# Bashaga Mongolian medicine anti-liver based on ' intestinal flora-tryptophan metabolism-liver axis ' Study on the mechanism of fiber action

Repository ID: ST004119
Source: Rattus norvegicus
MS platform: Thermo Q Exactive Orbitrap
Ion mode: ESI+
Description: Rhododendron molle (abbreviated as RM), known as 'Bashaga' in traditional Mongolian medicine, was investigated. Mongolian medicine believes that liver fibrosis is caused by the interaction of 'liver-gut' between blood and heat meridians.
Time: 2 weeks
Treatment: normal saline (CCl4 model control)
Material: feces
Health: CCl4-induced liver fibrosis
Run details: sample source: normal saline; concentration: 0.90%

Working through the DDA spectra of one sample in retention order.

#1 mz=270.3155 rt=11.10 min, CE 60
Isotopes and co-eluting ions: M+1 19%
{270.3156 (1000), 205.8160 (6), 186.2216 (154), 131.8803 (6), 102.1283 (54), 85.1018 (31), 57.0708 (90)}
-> Ion formula C18H40N+; adduct and structure open.

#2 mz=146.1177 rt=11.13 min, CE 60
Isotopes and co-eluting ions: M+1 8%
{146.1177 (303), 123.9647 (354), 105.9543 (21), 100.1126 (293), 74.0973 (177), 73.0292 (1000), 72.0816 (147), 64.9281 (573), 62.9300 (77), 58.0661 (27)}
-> Ion formula C7H16NO2+; adduct and structure open.

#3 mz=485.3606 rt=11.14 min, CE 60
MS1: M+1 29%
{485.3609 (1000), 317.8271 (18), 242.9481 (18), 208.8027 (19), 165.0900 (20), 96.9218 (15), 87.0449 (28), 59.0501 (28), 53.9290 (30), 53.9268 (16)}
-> No annotation.

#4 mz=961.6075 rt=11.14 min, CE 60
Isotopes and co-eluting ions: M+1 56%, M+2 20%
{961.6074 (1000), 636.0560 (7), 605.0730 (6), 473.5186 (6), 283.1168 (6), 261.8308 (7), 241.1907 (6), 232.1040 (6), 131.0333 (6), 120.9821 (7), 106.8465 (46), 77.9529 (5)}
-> No confident match or formula.

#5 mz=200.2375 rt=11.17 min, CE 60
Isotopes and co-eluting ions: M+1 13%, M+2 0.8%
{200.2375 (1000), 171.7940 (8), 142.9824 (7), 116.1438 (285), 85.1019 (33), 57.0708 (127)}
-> Ion formula C13H30N+; adduct and structure open. Likely class: Organonitrogen compounds.

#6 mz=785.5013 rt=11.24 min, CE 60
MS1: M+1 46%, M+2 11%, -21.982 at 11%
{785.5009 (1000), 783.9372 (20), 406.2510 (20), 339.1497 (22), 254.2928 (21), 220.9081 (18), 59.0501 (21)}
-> No confident match or formula.

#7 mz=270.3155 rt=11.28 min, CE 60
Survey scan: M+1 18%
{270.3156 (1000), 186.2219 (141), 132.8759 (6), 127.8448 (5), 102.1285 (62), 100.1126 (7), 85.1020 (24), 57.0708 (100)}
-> Ion formula C18H40N+; adduct and structure open. Likely class: Organonitrogen compounds.

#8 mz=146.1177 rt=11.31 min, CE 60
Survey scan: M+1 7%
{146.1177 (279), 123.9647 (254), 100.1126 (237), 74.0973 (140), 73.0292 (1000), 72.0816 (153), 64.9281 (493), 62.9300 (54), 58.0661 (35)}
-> Ion formula C7H16NO2+; adduct and structure open.

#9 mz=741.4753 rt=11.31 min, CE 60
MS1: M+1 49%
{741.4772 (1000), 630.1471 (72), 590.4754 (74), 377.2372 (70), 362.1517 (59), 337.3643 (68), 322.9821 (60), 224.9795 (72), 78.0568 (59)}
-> Unknown.

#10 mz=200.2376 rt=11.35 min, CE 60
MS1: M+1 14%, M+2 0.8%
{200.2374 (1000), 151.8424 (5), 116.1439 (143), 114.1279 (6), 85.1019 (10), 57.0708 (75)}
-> Ion formula C13H30N+; adduct and structure open. Likely class: Organonitrogen compounds.

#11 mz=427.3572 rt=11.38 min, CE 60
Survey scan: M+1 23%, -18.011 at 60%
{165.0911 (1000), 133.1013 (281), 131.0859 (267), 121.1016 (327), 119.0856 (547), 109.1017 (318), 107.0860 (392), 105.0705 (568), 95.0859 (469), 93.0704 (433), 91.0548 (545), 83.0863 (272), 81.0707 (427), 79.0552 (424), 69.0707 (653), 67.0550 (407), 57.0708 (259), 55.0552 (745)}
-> Ion formula C29H47O2+; adduct and structure open.
Structure candidates for C29H46O2 [M+H]+, most likely first: CC(C)=CCCC(C)=CCCC(C)CCCC1(C)CCc2c(C)c(O)c(C)c(C)c2O1: 0.30 | CC(C)=CCCC(C)=CCCC(C)=CCCC(C)CCc1c(C)c(O)c(C)c(C)c1O: 0.07 | C=CC(C(C)CCC=C(C)CCCC(C)C)C1(C)CCc2c(C)c(O)c(C)c(C)c2O1: 0.04 | none of these: 0.59

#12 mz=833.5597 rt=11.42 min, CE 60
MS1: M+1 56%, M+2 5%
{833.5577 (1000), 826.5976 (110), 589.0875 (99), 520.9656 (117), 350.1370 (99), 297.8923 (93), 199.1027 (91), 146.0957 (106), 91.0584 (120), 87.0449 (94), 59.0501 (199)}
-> Unassigned.

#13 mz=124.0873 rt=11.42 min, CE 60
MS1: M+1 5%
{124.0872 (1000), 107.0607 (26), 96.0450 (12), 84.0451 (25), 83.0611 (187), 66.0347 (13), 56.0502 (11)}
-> Ion formula C6H10N3+; adduct and structure open. Likely class: Diazines.

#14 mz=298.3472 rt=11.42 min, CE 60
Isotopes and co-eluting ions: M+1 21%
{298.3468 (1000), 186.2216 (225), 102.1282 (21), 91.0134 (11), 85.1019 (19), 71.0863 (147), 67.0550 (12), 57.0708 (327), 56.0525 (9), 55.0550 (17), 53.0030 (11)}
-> Ion formula C20H44N+; adduct and structure open. Likely class: Organonitrogen compounds.

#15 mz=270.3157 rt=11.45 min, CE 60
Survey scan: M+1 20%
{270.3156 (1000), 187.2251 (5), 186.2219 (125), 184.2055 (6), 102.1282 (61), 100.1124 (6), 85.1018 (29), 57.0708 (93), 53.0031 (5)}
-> Ion formula C18H40N+; adduct and structure open. Likely class: Organonitrogen compounds.

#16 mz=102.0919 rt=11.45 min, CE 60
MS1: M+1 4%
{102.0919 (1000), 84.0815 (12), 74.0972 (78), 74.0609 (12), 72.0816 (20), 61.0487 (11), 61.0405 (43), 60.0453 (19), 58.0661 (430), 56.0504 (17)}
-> Ion formula C5H12NO+; adduct and structure open.

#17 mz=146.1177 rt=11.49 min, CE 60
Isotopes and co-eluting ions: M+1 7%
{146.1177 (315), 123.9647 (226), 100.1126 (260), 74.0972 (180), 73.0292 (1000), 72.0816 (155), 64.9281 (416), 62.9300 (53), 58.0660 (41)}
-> Ion formula C7H16NO2+; adduct and structure open.

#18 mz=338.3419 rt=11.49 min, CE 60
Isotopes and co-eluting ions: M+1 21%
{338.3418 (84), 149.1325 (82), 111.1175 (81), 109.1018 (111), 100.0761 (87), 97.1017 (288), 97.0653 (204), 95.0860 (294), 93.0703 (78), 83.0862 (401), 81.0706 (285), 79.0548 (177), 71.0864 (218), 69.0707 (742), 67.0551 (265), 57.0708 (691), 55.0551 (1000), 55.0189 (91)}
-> Ion formula C22H44NO+; adduct and structure open.

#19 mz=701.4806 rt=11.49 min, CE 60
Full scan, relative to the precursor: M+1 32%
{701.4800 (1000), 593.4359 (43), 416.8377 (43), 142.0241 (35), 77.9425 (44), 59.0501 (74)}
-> Unknown.

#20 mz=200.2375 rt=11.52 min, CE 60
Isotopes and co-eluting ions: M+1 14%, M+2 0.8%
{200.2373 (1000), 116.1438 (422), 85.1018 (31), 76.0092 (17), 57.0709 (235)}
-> Ion formula C13H30N+; adduct and structure open. Likely class: Organonitrogen compounds.

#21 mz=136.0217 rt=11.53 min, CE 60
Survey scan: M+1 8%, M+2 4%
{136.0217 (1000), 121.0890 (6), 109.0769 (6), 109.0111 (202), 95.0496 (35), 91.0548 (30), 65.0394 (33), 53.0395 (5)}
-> Ion formula C7H6NS+; adduct and structure open. Likely class: Benzothiazoles.

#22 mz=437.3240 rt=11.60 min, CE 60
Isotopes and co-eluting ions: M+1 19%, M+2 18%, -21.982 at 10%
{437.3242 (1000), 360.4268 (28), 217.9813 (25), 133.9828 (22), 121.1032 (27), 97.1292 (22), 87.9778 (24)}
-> No annotation.

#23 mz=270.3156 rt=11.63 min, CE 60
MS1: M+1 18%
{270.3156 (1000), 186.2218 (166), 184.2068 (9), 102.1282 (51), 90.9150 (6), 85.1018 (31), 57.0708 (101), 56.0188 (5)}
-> Ion formula C18H40N+; adduct and structure open. Likely class: Organonitrogen compounds.

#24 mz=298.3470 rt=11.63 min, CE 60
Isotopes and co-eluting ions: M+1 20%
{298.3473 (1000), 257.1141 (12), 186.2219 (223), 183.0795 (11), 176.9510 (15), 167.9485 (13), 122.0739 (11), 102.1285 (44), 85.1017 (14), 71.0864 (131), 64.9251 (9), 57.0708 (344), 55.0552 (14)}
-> Ion formula C20H44N+; adduct and structure open. Likely class: Organonitrogen compounds.

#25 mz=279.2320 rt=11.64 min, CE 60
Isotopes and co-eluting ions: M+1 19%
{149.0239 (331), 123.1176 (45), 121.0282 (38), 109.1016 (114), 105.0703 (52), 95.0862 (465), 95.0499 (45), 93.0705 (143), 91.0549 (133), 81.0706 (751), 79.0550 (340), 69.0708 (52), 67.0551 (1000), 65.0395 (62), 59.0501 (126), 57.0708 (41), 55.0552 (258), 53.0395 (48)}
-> Ion formula C18H31O2+; adduct and structure open. Likely class: Fatty Acyls.

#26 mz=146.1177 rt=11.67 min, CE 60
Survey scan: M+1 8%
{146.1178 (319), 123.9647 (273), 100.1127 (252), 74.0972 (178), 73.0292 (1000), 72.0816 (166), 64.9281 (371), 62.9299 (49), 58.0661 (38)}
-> Ion formula C7H16NO2+; adduct and structure open.

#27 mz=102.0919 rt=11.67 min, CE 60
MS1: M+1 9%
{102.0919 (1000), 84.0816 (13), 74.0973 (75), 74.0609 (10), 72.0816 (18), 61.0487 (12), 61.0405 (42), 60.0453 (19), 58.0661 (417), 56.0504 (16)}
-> Ion formula C5H12NO+; adduct and structure open.

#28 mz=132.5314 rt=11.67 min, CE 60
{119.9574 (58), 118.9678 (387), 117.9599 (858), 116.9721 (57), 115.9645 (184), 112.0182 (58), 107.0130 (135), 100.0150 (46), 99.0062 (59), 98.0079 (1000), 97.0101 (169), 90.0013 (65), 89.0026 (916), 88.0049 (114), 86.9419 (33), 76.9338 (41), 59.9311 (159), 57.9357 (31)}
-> No annotation.

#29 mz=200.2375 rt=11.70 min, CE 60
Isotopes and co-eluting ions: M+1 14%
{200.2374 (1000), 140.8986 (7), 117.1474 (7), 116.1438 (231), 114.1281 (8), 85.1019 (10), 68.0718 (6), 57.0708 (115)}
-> Ion formula C13H30N+; adduct and structure open. Likely class: Organonitrogen compounds.
